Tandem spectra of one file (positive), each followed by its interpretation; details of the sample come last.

{"id": "F1", "precursor_mz": 419.2796, "charge_state": "1+", "ms2": [[81.0702,10,"C6H9+"],[85.0650,8,"C5H9O+"],[93.0699,8,"C7H9+"],[95.0492,8,"C6H7O+"],[95.0858,9,"C7H11+"],[97.0647,8,"C6H9O+"],[105.0699,7,"C8H9+"],[107.0855,10,"C8H11+"],[109.0649,7,"C7H9O+"],[109.1012,9,"C8H13+"],[119.0857,11,"C9H11+"],[121.1014,9,"C9H13+"],[123.0807,7,"C8H11O+"],[125.0962,8,"C8H13O+"],[133.1011,10,"C10H13+"],[135.0805,11,"C9H11O+"],[137.0960,9,"C9H13O+"],[145.1012,7,"C11H13+"],[151.1120,7,"C10H15O+"],[181.1225,33,"C11H17O2+"],[209.1172,40,"C12H17O3+"],[419.2808,100,"precursor"]]}
Annotation: Ion formula C25H39O5+; adduct and structure open. Estimated probability 1.00. It comes off at 595 s.

{"id": "F2", "precursor_mz": 502.3738, "charge_state": "1+", "ms2": [[81.0702,8,"C6H9+"],[85.1014,13,"C6H13+"],[89.0599,100],[93.0699,12,"C7H9+"],[95.0855,10,"C7H11+"],[107.0856,12,"C8H11+"],[109.1012,13,"C8H13+"],[119.0856,11,"C9H11+"],[121.0650,56,"C8H9O+"],[121.1010,10,"C9H13+"],[133.0860,60],[135.0807,16,"C9H11O+"],[147.0808,15,"C10H11O+"],[149.0965,19,"C10H13O+"],[163.1120,16,"C11H15O+"],[165.0913,37,"C10H13O2+"],[177.1136,16],[209.1173,16,"C12H17O3+"],[247.2058,13,"C17H27O+"],[291.2321,36],[359.2074,40,"C18H31O7+"],[485.3474,22,"C27H49O7+"]]}
Annotation: Ion formula C27H52NO7+; adduct and structure open. Estimated probability 1.00. It comes off at 636 s.

{"id": "F3", "precursor_mz": 447.2724, "charge_state": "1+", "ms2": [[81.0701,13,"C6H9+"],[93.0701,8,"C7H9+"],[95.0857,12,"C7H11+"],[107.0857,11,"C8H11+"],[109.0650,9,"C7H9O+"],[109.1013,10,"C8H13+"],[119.0856,15,"C9H11+"],[121.1016,8,"C9H13+"],[123.0806,7,"C8H11O+"],[133.1012,10,"C10H13+"],[135.0808,9,"C9H11O+"],[145.1009,9,"C11H13+"],[147.0808,7,"C10H11O+"],[147.1173,8,"C11H15+"],[157.1019,8,"C12H13+"],[163.1123,7,"C11H15O+"],[173.1333,8,"C13H17+"],[223.0636,9],[225.0435,13],[321.1692,8,"C18H25O5+"],[429.2597,10],[447.2736,100,"precursor"]]}
Annotation: Ion formula C24H40NaO6+; adduct and structure open. This ion alone may not settle the call. Estimated probability 0.96. It comes off at 608 s.

{"id": "F4", "precursor_mz": 271.2056, "charge_state": "1+", "ms2": [[79.0254,1],[93.0703,1,"C7H9+"],[97.1013,2,"C7H13+"],[105.0703,1,"C8H9+"],[107.0856,1,"C8H11+"],[109.1013,2,"C8H13+"],[121.1012,1,"C9H13+"],[131.0856,1,"C10H11+"],[147.1176,1,"C11H15+"],[149.0958,2,"C10H13O+"],[157.1013,1,"C12H13+"],[159.1169,2,"C12H15+"],[173.0960,1,"C12H13O+"],[175.1120,14,"C12H15O+"],[183.1179,1,"C14H15+"],[187.1122,10,"C13H15O+"],[189.1275,7,"C13H17O+"],[201.1277,6,"C14H17O+"],[215.1431,4,"C15H19O+"],[229.1589,1,"C16H21O+"],[253.1947,3,"C19H25+"],[271.2059,100,"precursor"]]}
Annotation: Ion formula C19H27O+; adduct and structure open. Estimated probability 1.00. It comes off at 651 s.

{"id": "F5", "precursor_mz": 433.2950, "charge_state": "1+", "ms2": [[79.0546,8,"C6H7+"],[81.0700,9,"C6H9+"],[83.0494,24,"C5H7O+"],[93.0698,8,"C7H9+"],[95.0856,14,"C7H11+"],[97.0649,13,"C6H9O+"],[105.0699,10,"C8H9+"],[107.0856,17,"C8H11+"],[109.1013,15,"C8H13+"],[119.0857,22,"C9H11+"],[121.1014,13,"C9H13+"],[125.0601,23,"C7H9O2+"],[133.1014,13,"C10H13+"],[135.0806,7,"C9H11O+"],[135.1170,13,"C10H15+"],[143.0705,100,"C7H11O3+"],[145.1019,7,"C11H13+"],[147.1169,12,"C11H15+"],[157.1011,7,"C12H13+"],[159.1173,10,"C12H15+"],[161.1326,7,"C12H17+"],[175.1485,12,"C13H19+"]]}
Annotation: Ion formula C26H41O5+; adduct and structure open. Estimated probability 1.00. It comes off at 641 s.

{"id": "F6", "precursor_mz": 438.3427, "charge_state": "1+", "ms2": [[85.1015,14,"C6H13+"],[87.0442,29,"C4H7O2+"],[89.0598,92,"C4H9O2+"],[95.0857,7,"C7H11+"],[103.0391,100,"C4H7O3+"],[103.0753,15,"C5H11O2+"],[107.0854,8,"C8H11+"],[109.1012,9,"C8H13+"],[121.0861,35,"C5H13O3+"],[125.0962,7,"C8H13O+"],[131.0704,39,"C6H11O3+"],[133.0860,95,"C6H13O3+"],[147.0655,19,"C6H11O4+"],[149.0233,11],[151.0967,9,"C6H15O4+"],[159.1171,7,"C12H15+"],[177.1118,9,"C8H17O4+"],[207.1228,58,"C9H19O5+"],[235.1175,33,"C10H19O6+"],[239.1492,21,"C10H23O6+"],[253.1285,89,"C10H21O7+"],[421.3500,14]]}
Annotation: Likely formula C22H44O7 ([M+NH4]+, ion C22H48NO7+). Estimated probability 0.97. It comes off at 639 s.

{"id": "F7", "precursor_mz": 364.2698, "charge_state": "1+", "ms2": [[81.0700,11,"C6H9+"],[83.0856,6,"C6H11+"],[93.0699,8,"C7H9+"],[95.0856,8,"C7H11+"],[105.0700,27,"C8H9+"],[107.0857,14,"C8H11+"],[109.1012,9,"C8H13+"],[115.0755,6,"C6H11O2+"],[117.0547,10,"C5H9O3+"],[121.1014,9,"C9H13+"],[125.0962,7,"C8H13O+"],[135.0653,12,"C5H11O4+"],[143.1069,100,"C8H15O2+"],[145.1013,8,"C11H13+"],[159.1169,6,"C12H15+"],[171.1386,7,"C10H19O2+"],[241.2158,12,"C15H29O2+"],[287.2019,7],[315.1954,9],[329.2103,6],[333.2050,8],[347.2220,14]]}
Annotation: Likely formula C18H34O6 ([M+NH4]+, ion C18H38NO6+). Estimated probability 0.91. It comes off at 625 s.

{"id": "F8", "precursor_mz": 249.1850, "charge_state": "1+", "ms2": [[79.0543,6,"C6H7+"],[81.0701,14,"C6H9+"],[91.0541,8,"C7H7+"],[93.0700,24,"C7H9+"],[95.0855,13,"C7H11+"],[105.0700,18,"C8H9+"],[107.0857,18,"C8H11+"],[109.1013,10,"C8H13+"],[119.0857,22,"C9H11+"],[121.1014,13,"C9H13+"],[133.1014,20,"C10H13+"],[135.1169,10,"C10H15+"],[147.0805,16,"C10H11O+"],[147.1169,17,"C11H15+"],[149.0965,7,"C10H13O+"],[161.0963,18,"C11H13O+"],[175.1123,7,"C12H15O+"],[175.1482,7,"C13H19+"],[189.1640,37,"C14H21+"],[213.1642,11,"C16H21+"],[231.1744,20,"C16H23O+"],[249.1851,100,"precursor"]]}
Annotation: Ion formula C16H25O2+; adduct and structure open. Estimated probability 1.00. It comes off at 637 s.

{"id": "F9", "precursor_mz": 330.2098, "charge_state": "1+", "ms2": [[85.0651,3],[91.0543,9,"C7H7+"],[93.0701,3],[102.0915,9,"C5H12NO+"],[107.0858,3],[113.0420,3],[121.1012,3],[127.0577,8,"C7H11S+"],[135.1170,11,"C10H15+"],[139.1120,3],[149.0236,5],[169.1048,100,"C10H17S+"],[186.1313,13,"C10H20NS+"],[215.1104,4,"C11H19O2S+"],[217.1438,4],[220.1418,6],[229.1261,46,"C12H21O2S+"],[246.1526,25,"C12H24NO2S+"],[270.1890,28,"C15H28NOS+"],[298.1293,3],[298.1831,3],[330.2114,5,"precursor"]]}
Annotation: Likely formula C17H31NO3S ([M+H]+, ion C17H32NO3S+). Estimated probability 0.91. It comes off at 624 s.

{"id": "F10", "precursor_mz": 333.2999, "charge_state": "1+", "ms2": [[81.0702,4],[85.1014,67,"C6H13+"],[87.0443,2],[89.0599,100],[93.0700,4],[95.0859,3],[97.1016,3,"C7H13+"],[104.9681,5],[107.0703,6,"C4H11O3+"],[107.0856,3],[119.0858,3],[121.1012,4],[122.9790,4],[133.0860,26],[133.1015,4],[137.0966,2],[145.1011,3],[151.0968,61,"C6H15O4+"],[169.1224,3],[301.1815,2],[301.2169,7],[333.2999,3,"precursor"]]}
Annotation: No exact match. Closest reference: Triethylene Glycol Monododecyl Ether, CCCCCCCCCCCCOCCOCCOCCO ([M+H]+ 319.2843), shifted by +14.0157 (+CH2). Ion C19H41O4+, neutral C19H40O4. The link is tentative. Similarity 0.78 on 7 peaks. It comes off at 645 s.

{"id": "F11", "precursor_mz": 451.3055, "charge_state": "1+", "ms2": [[81.0701,33,"C6H9+"],[83.0493,25,"C5H7O+"],[93.0701,25,"C7H9+"],[95.0855,39,"C7H11+"],[97.0650,28,"C6H9O+"],[105.0702,25,"C8H9+"],[107.0856,34,"C8H11+"],[109.0648,20,"C7H9O+"],[109.1012,31,"C8H13+"],[119.0857,64,"C9H11+"],[121.1012,34,"C9H13+"],[125.0601,23,"C7H9O2+"],[125.0961,19,"C8H13O+"],[131.0859,26,"C10H11+"],[133.1010,35,"C10H13+"],[135.0802,23,"C9H11O+"],[135.1171,20,"C10H15+"],[137.0957,27,"C9H13O+"],[143.0705,100,"C7H11O3+"],[145.1011,21,"C11H13+"],[147.1165,25,"C11H15+"],[433.2993,25]]}
Annotation: Likely formula C26H42O6 ([M+H]+, ion C26H43O6+). Estimated probability 0.82. It comes off at 621 s.

{"id": "F12", "precursor_mz": 518.3223, "charge_state": "1+", "ms2": [[81.0701,3,"C6H9+"],[86.0966,13,"C5H12N+"],[93.0701,2],[95.0857,3,"C7H11+"],[104.1071,100,"C5H14NO+"],[107.0854,2],[109.1014,4,"C8H13+"],[119.0855,2],[121.1012,2],[123.0806,2],[135.0803,2],[135.1169,3],[145.1012,2],[146.9819,16,"C2H5NaO4P+"],[163.1120,3],[313.2738,10,"C19H37O3+"],[459.2486,59,"C21H41NaO7P+"],[518.3225,16,"precursor"]]}
Annotation: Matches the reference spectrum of LPC 16:0: C24H50NO7P, ion [M+Na]+. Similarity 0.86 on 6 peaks. It comes off at 602 s.

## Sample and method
Source given for the study: Ocean Environmental Samples
Acquired on: Q Exactive
Method: Q Exactive
Data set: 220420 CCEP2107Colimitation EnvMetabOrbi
